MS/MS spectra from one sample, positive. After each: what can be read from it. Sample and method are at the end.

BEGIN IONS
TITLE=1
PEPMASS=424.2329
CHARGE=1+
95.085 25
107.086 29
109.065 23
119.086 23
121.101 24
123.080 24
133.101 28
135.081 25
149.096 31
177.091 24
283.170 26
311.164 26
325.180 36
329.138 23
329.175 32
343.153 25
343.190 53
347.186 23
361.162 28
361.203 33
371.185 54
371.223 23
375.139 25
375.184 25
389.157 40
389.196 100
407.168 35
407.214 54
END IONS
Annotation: Ion C22H34NO7+, likely [M+NH4]+ of C22H30O7; structure open. Estimated probability 0.97. tR 7.4 min.
Annotated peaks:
- 389.196: C22H29O6+ (loss of H2O + NH3)
- 371.185: C22H27O5+ (loss of 2 H2O + NH3)
- 347.186: C20H27O5+ (loss of C2H7NO2)
- 343.190: C21H27O4+ (loss of CH7NO3)
- 329.175: C20H25O4+ (loss of C2H9NO3)
- 329.138: C19H21O5+ (loss of C3H13NO2)
- 325.180: C21H25O3+ (loss of CH9NO4)
- 311.164: C20H23O3+
- 283.170: C19H23O2+
- 177.091: C11H13O2+
- 149.096: C10H13O+
- 135.081: C9H11O+
- 133.101: C10H13+
- 123.080: C8H11O+
- 121.101: C9H13+
- 119.086: C9H11+
- 109.065: C7H9O+
- 107.086: C8H11+
- 95.085: C7H11+

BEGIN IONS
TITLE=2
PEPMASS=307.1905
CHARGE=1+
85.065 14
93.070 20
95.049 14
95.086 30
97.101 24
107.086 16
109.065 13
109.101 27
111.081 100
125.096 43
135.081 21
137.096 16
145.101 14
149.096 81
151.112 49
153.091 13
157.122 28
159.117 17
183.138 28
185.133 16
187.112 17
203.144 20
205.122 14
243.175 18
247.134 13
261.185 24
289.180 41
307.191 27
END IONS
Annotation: Composition C18H27O4+; not identified further. Estimated probability 1.00. tR 7.4 min.
Annotated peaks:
- 307.191: C18H27O4+ (precursor)
- 289.180: C18H25O3+ (loss of H2O)
- 261.185: C17H25O2+ (loss of CH2O2)
- 247.134: C15H19O3+ (loss of C3H8O)
- 243.175: C17H23O+ (loss of CH2O2 + H2O)
- 205.122: C13H17O2+
- 203.144: C14H19O+
- 187.112: C13H15O+
- 185.133: C14H17+
- 183.138: C11H19O2+
- 159.117: C12H15+
- 157.122: C9H17O2+
- 153.091: C9H13O2+
- 151.112: C10H15O+
- 149.096: C10H13O+
- 145.101: C11H13+
- 137.096: C9H13O+
- 135.081: C9H11O+
- 125.096: C8H13O+
- 111.081: C7H11O+
- 109.101: C8H13+
- 109.065: C7H9O+
- 107.086: C8H11+
- 97.101: C7H13+
- 95.086: C7H11+
- 95.049: C6H7O+
- 93.070: C7H9+
- 85.065: C5H9O+

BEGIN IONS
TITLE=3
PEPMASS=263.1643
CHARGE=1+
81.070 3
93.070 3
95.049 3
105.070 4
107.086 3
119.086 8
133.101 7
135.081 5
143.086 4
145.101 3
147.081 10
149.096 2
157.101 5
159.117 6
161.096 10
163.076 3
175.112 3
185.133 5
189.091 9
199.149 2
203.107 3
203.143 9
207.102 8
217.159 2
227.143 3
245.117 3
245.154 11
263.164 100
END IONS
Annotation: Level 3: related to the [M+H]+ ion of Terrecyclic Acid, C=C1C(=O)CC2C3CCC(C(=O)O)C12CC3(C)C, with +CH2 (+14.0157 Da). So [M+H]+ of C16H22O3. The link is tentative. tR 7.4 min.
Annotated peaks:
- 263.164: C16H23O3+ (precursor)
- 245.154: C16H21O2+ (loss of H2O)
- 227.143: C16H19O+ (loss of 2 H2O)
- 217.159: C15H21O+ (loss of CH2O2)
- 207.102: C12H15O3+ (loss of C4H8)
- 203.143: C14H19O+ (loss of C2H4O2)
- 199.149: C15H19+ (loss of CH2O2 + H2O)
- 189.091: C12H13O2+ (loss of C4H10O)
- 185.133: C14H17+ (loss of C2H6O3)
- 175.112: C12H15O+ (loss of C4H8O2)
- 161.096: C11H13O+
- 159.117: C12H15+
- 157.101: C12H13+
- 147.081: C10H11O+
- 145.101: C11H13+
- 143.086: C11H11+
- 133.101: C10H13+
- 119.086: C9H11+
- 107.086: C8H11+
- 105.070: C8H9+
- 93.070: C7H9+

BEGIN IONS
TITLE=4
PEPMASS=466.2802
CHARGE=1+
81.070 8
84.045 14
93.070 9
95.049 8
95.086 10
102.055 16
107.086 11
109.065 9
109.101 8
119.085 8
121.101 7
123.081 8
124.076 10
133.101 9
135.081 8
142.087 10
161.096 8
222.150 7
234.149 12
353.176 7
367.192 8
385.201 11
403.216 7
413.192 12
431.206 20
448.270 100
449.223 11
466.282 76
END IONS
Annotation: Composition C25H40NO7+; not identified further. Estimated probability 1.00. tR 7.5 min.
Annotated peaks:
- 466.282: C25H40NO7+ (precursor)
- 448.270: C25H38NO6+ (loss of H2O)
- 385.201: C23H29O5+ (loss of C2H11NO2)
- 367.192: C23H27O4+ (loss of C2H13NO3)
- 353.176: C22H25O4+
- 234.149: C14H20NO2+
- 222.150: C13H20NO2+
- 161.096: C11H13O+
- 142.087: C7H12NO2+
- 135.081: C9H11O+
- 133.101: C10H13+
- 124.076: C7H10NO+
- 123.081: C8H11O+
- 121.101: C9H13+
- 119.085: C9H11+
- 109.101: C8H13+
- 109.065: C7H9O+
- 107.086: C8H11+
- 102.055: C4H8NO2+
- 95.086: C7H11+
- 95.049: C6H7O+
- 93.070: C7H9+
- 84.045: C4H6NO+
- 81.070: C6H9+

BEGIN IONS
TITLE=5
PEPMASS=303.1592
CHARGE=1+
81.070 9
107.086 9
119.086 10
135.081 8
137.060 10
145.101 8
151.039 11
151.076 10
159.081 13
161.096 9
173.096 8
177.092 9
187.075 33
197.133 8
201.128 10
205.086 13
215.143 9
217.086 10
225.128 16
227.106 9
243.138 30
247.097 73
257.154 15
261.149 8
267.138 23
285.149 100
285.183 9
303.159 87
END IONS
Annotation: Composition C18H23O4+; not identified further. Estimated probability 1.00. tR 7.5 min.
Annotated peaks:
- 303.159: C18H23O4+ (precursor)
- 285.149: C18H21O3+ (loss of H2O)
- 267.138: C18H19O2+ (loss of 2 H2O)
- 261.149: C16H21O3+ (loss of C2H2O)
- 257.154: C17H21O2+ (loss of CH2O2)
- 247.097: C14H15O4+ (loss of C4H8)
- 243.138: C16H19O2+ (loss of C2H4O2)
- 227.106: C15H15O2+ (loss of C3H8O2)
- 225.128: C16H17O+ (loss of C2H6O3)
- 217.086: C13H13O3+ (loss of C5H10O)
- 215.143: C15H19O+ (loss of C3H4O3)
- 205.086: C12H13O3+ (loss of C6H10O)
- 201.128: C14H17O+
- 197.133: C15H17+
- 187.075: C12H11O2+
- 177.092: C11H13O2+
- 173.096: C12H13O+
- 161.096: C11H13O+
- 159.081: C11H11O+
- 151.076: C9H11O2+
- 151.039: C8H7O3+
- 145.101: C11H13+
- 137.060: C8H9O2+
- 135.081: C9H11O+
- 119.086: C9H11+
- 107.086: C8H11+
- 81.070: C6H9+

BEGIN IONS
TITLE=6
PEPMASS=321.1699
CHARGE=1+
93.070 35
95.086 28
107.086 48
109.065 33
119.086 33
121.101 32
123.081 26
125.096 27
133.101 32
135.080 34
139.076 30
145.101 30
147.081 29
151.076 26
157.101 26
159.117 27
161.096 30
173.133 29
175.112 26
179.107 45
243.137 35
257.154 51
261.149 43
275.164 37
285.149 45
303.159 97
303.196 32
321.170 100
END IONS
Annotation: Ion C18H25O5+, likely [M+H]+ of C18H24O5; structure open. Estimated probability 0.89. tR 7.5 min.
Annotated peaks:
- 321.170: C18H25O5+ (precursor)
- 303.159: C18H23O4+ (loss of H2O)
- 285.149: C18H21O3+ (loss of 2 H2O)
- 275.164: C17H23O3+ (loss of CH2O2)
- 261.149: C16H21O3+ (loss of C2H4O2)
- 257.154: C17H21O2+ (loss of CH2O2 + H2O)
- 243.137: C16H19O2+ (loss of C2H6O3)
- 179.107: C11H15O2+
- 175.112: C12H15O+
- 173.133: C13H17+
- 161.096: C11H13O+
- 159.117: C12H15+
- 157.101: C12H13+
- 151.076: C9H11O2+
- 147.081: C10H11O+
- 145.101: C11H13+
- 139.076: C8H11O2+
- 135.080: C9H11O+
- 133.101: C10H13+
- 125.096: C8H13O+
- 123.081: C8H11O+
- 121.101: C9H13+
- 119.086: C9H11+
- 109.065: C7H9O+
- 107.086: C8H11+
- 95.086: C7H11+
- 93.070: C7H9+

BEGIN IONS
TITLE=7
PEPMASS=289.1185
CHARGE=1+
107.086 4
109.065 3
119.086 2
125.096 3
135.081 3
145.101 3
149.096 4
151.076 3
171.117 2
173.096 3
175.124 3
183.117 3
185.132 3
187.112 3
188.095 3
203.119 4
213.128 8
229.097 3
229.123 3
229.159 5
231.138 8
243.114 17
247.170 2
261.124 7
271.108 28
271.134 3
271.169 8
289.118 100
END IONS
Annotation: Ion C15H17N2O4+, likely [M+H]+ of C15H16N2O4; structure open. Estimated probability 0.96. tR 7.5 min.
Annotated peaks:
- 289.118: C15H17N2O4+ (precursor)
- 271.108: C15H15N2O3+ (loss of H2O)
- 261.124: C14H17N2O3+ (loss of CO)
- 243.114: C14H15N2O2+ (loss of CH2O2)
- 229.097: C13H13N2O2+ (loss of C2H4O2)
- 188.095: C11H12N2O+•
- 187.112: C13H15O+
- 185.132: C14H17+
- 183.117: C14H15+
- 175.124: C11H15N2+
- 173.096: C12H13O+
- 171.117: C13H15+
- 151.076: C9H11O2+
- 149.096: C10H13O+
- 145.101: C11H13+
- 135.081: C9H11O+
- 125.096: C8H13O+
- 119.086: C9H11+
- 109.065: C7H9O+
- 107.086: C8H11+

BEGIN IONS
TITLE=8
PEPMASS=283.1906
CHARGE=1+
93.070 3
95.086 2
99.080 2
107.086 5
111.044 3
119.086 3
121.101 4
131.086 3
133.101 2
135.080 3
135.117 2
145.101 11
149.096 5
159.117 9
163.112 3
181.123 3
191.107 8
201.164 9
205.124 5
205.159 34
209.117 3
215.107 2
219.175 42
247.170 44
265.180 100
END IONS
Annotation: Ion C16H27O4+, likely [M+H]+ of C16H26O4; structure open. Estimated probability 0.98. tR 7.5 min.
Annotated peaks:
- 265.180: C16H25O3+ (loss of H2O)
- 247.170: C16H23O2+ (loss of 2 H2O)
- 219.175: C15H23O+ (loss of CH2O2 + H2O)
- 205.159: C14H21O+ (loss of C2H6O3)
- 201.164: C15H21+ (loss of CH6O4)
- 149.096: C10H13O+
- 145.101: C11H13+
- 107.086: C8H11+

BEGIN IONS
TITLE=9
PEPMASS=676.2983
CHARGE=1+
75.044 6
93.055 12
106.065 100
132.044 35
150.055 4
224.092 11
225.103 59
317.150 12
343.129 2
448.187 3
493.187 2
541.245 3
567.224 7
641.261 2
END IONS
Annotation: Ion C35H42N5O9+, likely [M+NH4]+ of C35H38N4O9; structure open. Likely class: Benzene and substituted derivatives. Estimated probability 0.94. tR 7.5 min.
Annotated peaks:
- 567.224: C32H31N4O6+
- 317.150: C17H21N2O4+
- 225.103: C14H13N2O+
- 224.092: C11H14NO4+
- 150.055: C8H8NO2+
- 132.044: C8H6NO+
- 106.065: C7H8N+
- 93.055: C3H9O3+
- 75.044: C3H7O2+
Possible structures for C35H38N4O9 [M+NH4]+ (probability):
- 20% O=C(Nc1ccc(Cc2ccc(NC(=O)OCC(O)CO)cc2)cc1)Nc1ccc(Cc2ccc(NC(=O)OCC(O)CO)cc2)cc1 (in silico)
- 80% other

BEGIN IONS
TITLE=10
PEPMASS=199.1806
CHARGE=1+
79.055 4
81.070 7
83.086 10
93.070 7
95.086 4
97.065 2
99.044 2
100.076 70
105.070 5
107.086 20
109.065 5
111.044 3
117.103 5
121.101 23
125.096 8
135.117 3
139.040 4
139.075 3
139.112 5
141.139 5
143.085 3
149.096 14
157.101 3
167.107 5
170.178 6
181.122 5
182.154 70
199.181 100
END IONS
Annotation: Ion C11H23N2O+, likely [M+H]+ of C11H22N2O; structure open. Estimated probability 0.83. tR 7.5 min.
Annotated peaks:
- 199.181: C11H23N2O+ (precursor)
- 182.154: C11H20NO+ (loss of NH3)
- 141.139: C8H17N2+ (loss of C3H6O)
- 139.112: C9H15O+ (loss of C2H8N2)
- 135.117: C10H15+ (loss of CH8N2O)
- 125.096: C8H13O+ (loss of C3H10N2)
- 121.101: C9H13+ (loss of C2H10N2O)
- 117.103: C5H13N2O+ (loss of C6H10)
- 109.065: C7H9O+ (loss of C4H14N2)
- 107.086: C8H11+ (loss of C3H12N2O)
- 105.070: C8H9+ (loss of C3H14N2O)
- 100.076: C5H10NO+ (loss of C6H13N)
- 95.086: C7H11+
- 93.070: C7H9+
- 83.086: C6H11+
- 81.070: C6H9+
- 79.055: C6H7+

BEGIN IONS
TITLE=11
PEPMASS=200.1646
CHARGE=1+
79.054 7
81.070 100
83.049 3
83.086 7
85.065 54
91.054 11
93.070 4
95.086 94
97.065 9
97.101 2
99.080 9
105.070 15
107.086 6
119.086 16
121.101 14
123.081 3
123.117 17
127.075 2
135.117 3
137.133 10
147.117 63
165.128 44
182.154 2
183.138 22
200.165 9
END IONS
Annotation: Composition C11H22NO2+; not identified further. Estimated probability 0.96. tR 7.5 min.
Annotated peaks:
- 200.165: C11H22NO2+ (precursor)
- 183.138: C11H19O2+ (loss of NH3)
- 165.128: C11H17O+ (loss of H2O + NH3)
- 147.117: C11H15+ (loss of 2 H2O + NH3)
- 137.133: C10H17+ (loss of CH5NO2)
- 123.117: C9H15+ (loss of C2H7NO2)
- 121.101: C9H13+ (loss of C2H9NO2)
- 119.086: C9H11+ (loss of C2H11NO2)
- 107.086: C8H11+ (loss of C3H11NO2)
- 105.070: C8H9+ (loss of C3H13NO2)
- 99.080: C6H11O+
- 97.065: C6H9O+
- 95.086: C7H11+
- 93.070: C7H9+
- 91.054: C7H7+
- 85.065: C5H9O+
- 83.086: C6H11+
- 81.070: C6H9+
- 79.054: C6H7+

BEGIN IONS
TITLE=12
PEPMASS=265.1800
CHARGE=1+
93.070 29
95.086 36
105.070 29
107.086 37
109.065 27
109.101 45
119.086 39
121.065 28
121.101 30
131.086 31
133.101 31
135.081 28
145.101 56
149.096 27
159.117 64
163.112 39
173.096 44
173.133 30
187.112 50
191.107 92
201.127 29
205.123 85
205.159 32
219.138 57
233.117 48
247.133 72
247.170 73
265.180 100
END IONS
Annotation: Composition C16H25O3+; not identified further. Estimated probability 1.00. Possibly an in-source product of scan 8. tR 7.5 min.
Annotated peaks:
- 265.180: C16H25O3+ (precursor)
- 247.170: C16H23O2+ (loss of H2O)
- 219.138: C14H19O2+ (loss of C2H6O)
- 205.159: C14H21O+ (loss of C2H4O2)
- 205.123: C13H17O2+ (loss of C3H8O)
- 201.127: C14H17O+ (loss of C2H8O2)
- 191.107: C12H15O2+ (loss of C4H10O)
- 187.112: C13H15O+ (loss of C3H10O2)
- 173.133: C13H17+ (loss of C3H8O3)
- 163.112: C11H15O+
- 159.117: C12H15+
- 149.096: C10H13O+
- 145.101: C11H13+
- 135.081: C9H11O+
- 133.101: C10H13+
- 131.086: C10H11+
- 121.101: C9H13+
- 121.065: C8H9O+
- 119.086: C9H11+
- 109.101: C8H13+
- 109.065: C7H9O+
- 107.086: C8H11+
- 105.070: C8H9+
- 95.086: C7H11+
- 93.070: C7H9+

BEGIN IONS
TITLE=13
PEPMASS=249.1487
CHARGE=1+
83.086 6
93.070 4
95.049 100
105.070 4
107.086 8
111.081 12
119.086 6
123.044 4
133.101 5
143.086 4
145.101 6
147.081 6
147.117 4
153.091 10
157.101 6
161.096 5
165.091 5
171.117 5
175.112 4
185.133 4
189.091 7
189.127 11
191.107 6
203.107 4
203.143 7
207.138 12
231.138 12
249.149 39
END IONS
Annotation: Composition C15H21O3+; not identified further. Estimated probability 1.00. tR 7.6 min.
Annotated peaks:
- 249.149: C15H21O3+ (precursor)
- 231.138: C15H19O2+ (loss of H2O)
- 207.138: C13H19O2+ (loss of C2H2O)
- 203.143: C14H19O+ (loss of CH2O2)
- 191.107: C12H15O2+ (loss of C3H6O)
- 189.127: C13H17O+ (loss of C2H4O2)
- 189.091: C12H13O2+ (loss of C3H8O)
- 175.112: C12H15O+ (loss of C3H6O2)
- 171.117: C13H15+ (loss of C2H6O3)
- 165.091: C10H13O2+ (loss of C5H8O)
- 161.096: C11H13O+ (loss of C4H8O2)
- 157.101: C12H13+ (loss of C3H8O3)
- 153.091: C9H13O2+ (loss of C6H8O)
- 147.117: C11H15+
- 147.081: C10H11O+
- 145.101: C11H13+
- 133.101: C10H13+
- 123.044: C7H7O2+
- 119.086: C9H11+
- 111.081: C7H11O+
- 107.086: C8H11+
- 105.070: C8H9+
- 95.049: C6H7O+
- 93.070: C7H9+
- 83.086: C6H11+

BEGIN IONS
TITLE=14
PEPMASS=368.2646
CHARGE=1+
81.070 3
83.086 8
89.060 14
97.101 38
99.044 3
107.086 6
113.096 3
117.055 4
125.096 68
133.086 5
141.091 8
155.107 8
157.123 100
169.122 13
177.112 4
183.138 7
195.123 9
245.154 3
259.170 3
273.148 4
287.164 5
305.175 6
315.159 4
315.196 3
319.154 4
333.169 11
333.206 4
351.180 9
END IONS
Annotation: Ion C17H38NO7+, likely [M+NH4]+ of C17H34O7; structure open. Estimated probability 0.95. tR 7.6 min.
Annotated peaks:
- 195.123: C8H19O5+
- 183.138: C11H19O2+
- 177.112: C8H17O4+
- 169.122: C10H17O2+
- 157.123: C9H17O2+
- 155.107: C9H15O2+
- 141.091: C8H13O2+
- 133.086: C6H13O3+
- 125.096: C8H13O+
- 117.055: C5H9O3+
- 107.086: C8H11+
- 97.101: C7H13+
- 89.060: C4H9O2+
- 83.086: C6H11+

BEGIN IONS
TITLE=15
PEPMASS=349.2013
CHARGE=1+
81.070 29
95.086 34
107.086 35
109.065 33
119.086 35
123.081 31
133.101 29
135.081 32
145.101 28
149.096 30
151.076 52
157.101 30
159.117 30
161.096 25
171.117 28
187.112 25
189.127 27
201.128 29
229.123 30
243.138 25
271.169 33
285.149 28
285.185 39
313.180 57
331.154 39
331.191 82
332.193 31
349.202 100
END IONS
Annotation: Composition C20H29O5+; not identified further. Estimated probability 1.00. tR 7.6 min.
Annotated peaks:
- 349.202: C20H29O5+ (precursor)
- 331.191: C20H27O4+ (loss of H2O)
- 313.180: C20H25O3+ (loss of 2 H2O)
- 285.185: C19H25O2+ (loss of CH2O2 + H2O)
- 285.149: C18H21O3+ (loss of C2H8O2)
- 271.169: C18H23O2+ (loss of C2H6O3)
- 243.138: C16H19O2+
- 229.123: C15H17O2+
- 201.128: C14H17O+
- 189.127: C13H17O+
- 187.112: C13H15O+
- 171.117: C13H15+
- 161.096: C11H13O+
- 159.117: C12H15+
- 157.101: C12H13+
- 151.076: C9H11O2+
- 149.096: C10H13O+
- 145.101: C11H13+
- 135.081: C9H11O+
- 133.101: C10H13+
- 123.081: C8H11O+
- 119.086: C9H11+
- 109.065: C7H9O+
- 107.086: C8H11+
- 95.086: C7H11+
- 81.070: C6H9+

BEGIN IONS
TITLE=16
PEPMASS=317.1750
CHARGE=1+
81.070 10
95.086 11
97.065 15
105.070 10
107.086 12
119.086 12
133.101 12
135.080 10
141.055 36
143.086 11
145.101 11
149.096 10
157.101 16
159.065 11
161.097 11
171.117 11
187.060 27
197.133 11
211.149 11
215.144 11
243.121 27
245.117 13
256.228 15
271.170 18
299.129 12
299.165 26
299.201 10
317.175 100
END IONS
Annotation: Composition C19H25O4+; not identified further. Estimated probability 0.99. tR 7.6 min.
Annotated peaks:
- 317.175: C19H25O4+ (precursor)
- 299.165: C19H23O3+ (loss of H2O)
- 271.170: C18H23O2+ (loss of CH2O2)
- 245.117: C15H17O3+ (loss of C4H8O)
- 215.144: C15H19O+
- 211.149: C16H19+
- 197.133: C15H17+
- 171.117: C13H15+
- 161.097: C11H13O+
- 159.065: C7H11O4+
- 157.101: C12H13+
- 149.096: C10H13O+
- 145.101: C11H13+
- 143.086: C11H11+
- 141.055: C7H9O3+
- 135.080: C9H11O+
- 133.101: C10H13+
- 119.086: C9H11+
- 107.086: C8H11+
- 105.070: C8H9+
- 97.065: C6H9O+
- 95.086: C7H11+
- 81.070: C6H9+

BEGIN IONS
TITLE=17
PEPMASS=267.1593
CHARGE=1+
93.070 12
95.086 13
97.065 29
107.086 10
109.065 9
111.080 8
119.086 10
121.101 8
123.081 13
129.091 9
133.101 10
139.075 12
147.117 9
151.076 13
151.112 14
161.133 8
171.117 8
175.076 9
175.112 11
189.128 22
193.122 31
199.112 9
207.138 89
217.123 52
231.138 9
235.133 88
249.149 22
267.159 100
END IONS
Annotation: Composition C15H23O4+; not identified further. Estimated probability 1.00. tR 7.6 min.
Annotated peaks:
- 267.159: C15H23O4+ (precursor)
- 249.149: C15H21O3+ (loss of H2O)
- 235.133: C14H19O3+ (loss of CH4O)
- 231.138: C15H19O2+ (loss of 2 H2O)
- 217.123: C14H17O2+ (loss of CH6O2)
- 207.138: C13H19O2+ (loss of C2H4O2)
- 199.112: C14H15O+ (loss of CH8O3)
- 193.122: C12H17O2+ (loss of C3H6O2)
- 189.128: C13H17O+ (loss of C2H6O3)
- 175.112: C12H15O+ (loss of C3H8O3)
- 171.117: C13H15+ (loss of C2H8O4)
- 161.133: C12H17+
- 151.112: C10H15O+
- 151.076: C9H11O2+
- 147.117: C11H15+
- 139.075: C8H11O2+
- 133.101: C10H13+
- 129.091: C7H13O2+
- 123.081: C8H11O+
- 121.101: C9H13+
- 119.086: C9H11+
- 111.080: C7H11O+
- 109.065: C7H9O+
- 107.086: C8H11+
- 97.065: C6H9O+
- 95.086: C7H11+
- 93.070: C7H9+

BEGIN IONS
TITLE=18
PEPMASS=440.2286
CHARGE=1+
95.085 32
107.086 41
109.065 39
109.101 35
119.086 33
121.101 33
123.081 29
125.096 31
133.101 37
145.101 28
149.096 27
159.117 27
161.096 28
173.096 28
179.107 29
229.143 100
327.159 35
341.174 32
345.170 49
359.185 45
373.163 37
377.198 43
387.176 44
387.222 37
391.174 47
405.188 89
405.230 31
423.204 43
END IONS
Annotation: Ion C22H34NO8+, likely [M+NH4]+ of C22H30O8; structure open. Estimated probability 0.96. tR 7.7 min.
Annotated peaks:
- 359.185: C21H27O5+ (loss of CH7NO3)
- 345.170: C20H25O5+ (loss of C2H9NO3)
- 341.174: C21H25O4+ (loss of CH9NO4)
- 327.159: C20H23O4+
- 229.143: C12H21O4+
- 179.107: C11H15O2+
- 173.096: C12H13O+
- 161.096: C11H13O+
- 159.117: C12H15+
- 149.096: C10H13O+
- 145.101: C11H13+
- 133.101: C10H13+
- 125.096: C8H13O+
- 123.081: C8H11O+
- 121.101: C9H13+
- 119.086: C9H11+
- 109.101: C8H13+
- 109.065: C7H9O+
- 107.086: C8H11+
- 95.085: C7H11+

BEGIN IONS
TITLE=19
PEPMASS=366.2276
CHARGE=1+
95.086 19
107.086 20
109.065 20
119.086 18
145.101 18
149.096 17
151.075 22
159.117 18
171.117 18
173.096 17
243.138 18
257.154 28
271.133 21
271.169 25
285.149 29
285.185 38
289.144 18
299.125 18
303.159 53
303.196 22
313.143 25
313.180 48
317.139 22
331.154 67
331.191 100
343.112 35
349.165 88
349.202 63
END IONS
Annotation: Ion C20H32NO5+, likely [M+NH4]+ of C20H28O5; structure open. Estimated probability 0.98. tR 7.7 min.
Annotated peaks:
- 349.202: C20H29O5+ (loss of NH3)
- 331.191: C20H27O4+ (loss of H2O + NH3)
- 313.180: C20H25O3+ (loss of 2 H2O + NH3)
- 303.196: C19H27O3+ (loss of CH5NO2)
- 303.159: C18H23O4+ (loss of C2H9NO)
- 289.144: C17H21O4+ (loss of C3H11NO)
- 285.185: C19H25O2+ (loss of CH7NO3)
- 285.149: C18H21O3+ (loss of C2H11NO2)
- 271.169: C18H23O2+ (loss of C2H9NO3)
- 271.133: C17H19O3+ (loss of C3H13NO2)
- 257.154: C17H21O2+
- 173.096: C12H13O+
- 171.117: C13H15+
- 159.117: C12H15+
- 151.075: C9H11O2+
- 149.096: C10H13O+
- 145.101: C11H13+
- 119.086: C9H11+
- 109.065: C7H9O+
- 107.086: C8H11+
- 95.086: C7H11+

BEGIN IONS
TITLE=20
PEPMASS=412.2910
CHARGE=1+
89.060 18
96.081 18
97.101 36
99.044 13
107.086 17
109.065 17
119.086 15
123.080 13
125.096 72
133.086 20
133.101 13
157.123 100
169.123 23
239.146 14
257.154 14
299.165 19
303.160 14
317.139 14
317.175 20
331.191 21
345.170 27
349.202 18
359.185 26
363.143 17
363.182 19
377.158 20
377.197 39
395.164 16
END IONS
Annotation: Ion C19H42NO8+, likely [M+NH4]+ of C19H38O8; structure open. Likely class: Fatty Acyls. Estimated probability 0.95. tR 7.7 min.
Annotated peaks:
- 169.123: C10H17O2+
- 157.123: C9H17O2+
- 133.101: C10H13+
- 133.086: C6H13O3+
- 125.096: C8H13O+
- 123.080: C8H11O+
- 119.086: C9H11+
- 109.065: C7H9O+
- 107.086: C8H11+
- 99.044: C5H7O2+
- 97.101: C7H13+
- 89.060: C4H9O2+

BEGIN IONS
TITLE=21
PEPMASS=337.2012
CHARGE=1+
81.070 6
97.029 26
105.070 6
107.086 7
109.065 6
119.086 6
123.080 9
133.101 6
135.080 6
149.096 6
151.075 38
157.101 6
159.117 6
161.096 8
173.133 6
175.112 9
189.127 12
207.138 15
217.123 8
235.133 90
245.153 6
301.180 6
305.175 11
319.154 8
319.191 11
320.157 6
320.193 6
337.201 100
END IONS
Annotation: Composition C19H29O5+; not identified further. Estimated probability 1.00. tR 7.7 min.
Annotated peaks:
- 337.201: C19H29O5+ (precursor)
- 319.191: C19H27O4+ (loss of H2O)
- 305.175: C18H25O4+ (loss of CH4O)
- 301.180: C19H25O3+ (loss of 2 H2O)
- 245.153: C16H21O2+ (loss of C3H8O3)
- 235.133: C14H19O3+
- 217.123: C14H17O2+
- 207.138: C13H19O2+
- 189.127: C13H17O+
- 175.112: C12H15O+
- 173.133: C13H17+
- 161.096: C11H13O+
- 159.117: C12H15+
- 157.101: C12H13+
- 151.075: C9H11O2+
- 149.096: C10H13O+
- 135.080: C9H11O+
- 133.101: C10H13+
- 123.080: C8H11O+
- 119.086: C9H11+
- 109.065: C7H9O+
- 107.086: C8H11+
- 105.070: C8H9+
- 97.029: C5H5O2+
- 81.070: C6H9+

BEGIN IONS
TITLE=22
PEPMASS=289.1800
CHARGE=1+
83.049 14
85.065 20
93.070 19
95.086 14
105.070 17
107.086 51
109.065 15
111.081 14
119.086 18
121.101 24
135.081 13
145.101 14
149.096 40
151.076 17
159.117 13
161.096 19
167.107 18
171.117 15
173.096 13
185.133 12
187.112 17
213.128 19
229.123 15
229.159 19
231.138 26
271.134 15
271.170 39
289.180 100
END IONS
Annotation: Composition C18H25O3+; not identified further. Estimated probability 1.00. tR 7.7 min.
Annotated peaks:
- 289.180: C18H25O3+ (precursor)
- 271.170: C18H23O2+ (loss of H2O)
- 231.138: C15H19O2+ (loss of C3H6O)
- 229.159: C16H21O+ (loss of C2H4O2)
- 229.123: C15H17O2+ (loss of C3H8O)
- 213.128: C15H17O+ (loss of C3H8O2)
- 187.112: C13H15O+
- 185.133: C14H17+
- 173.096: C12H13O+
- 171.117: C13H15+
- 167.107: C10H15O2+
- 161.096: C11H13O+
- 159.117: C12H15+
- 151.076: C9H11O2+
- 149.096: C10H13O+
- 145.101: C11H13+
- 135.081: C9H11O+
- 121.101: C9H13+
- 119.086: C9H11+
- 111.081: C7H11O+
- 109.065: C7H9O+
- 107.086: C8H11+
- 105.070: C8H9+
- 95.086: C7H11+
- 93.070: C7H9+
- 85.065: C5H9O+
- 83.049: C5H7O+

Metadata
Source given for the study: Ocean Environmental Samples
MS platform: Q Exactive
Method: Q Exactive
Project: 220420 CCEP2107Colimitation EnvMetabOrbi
Tags: Ocean
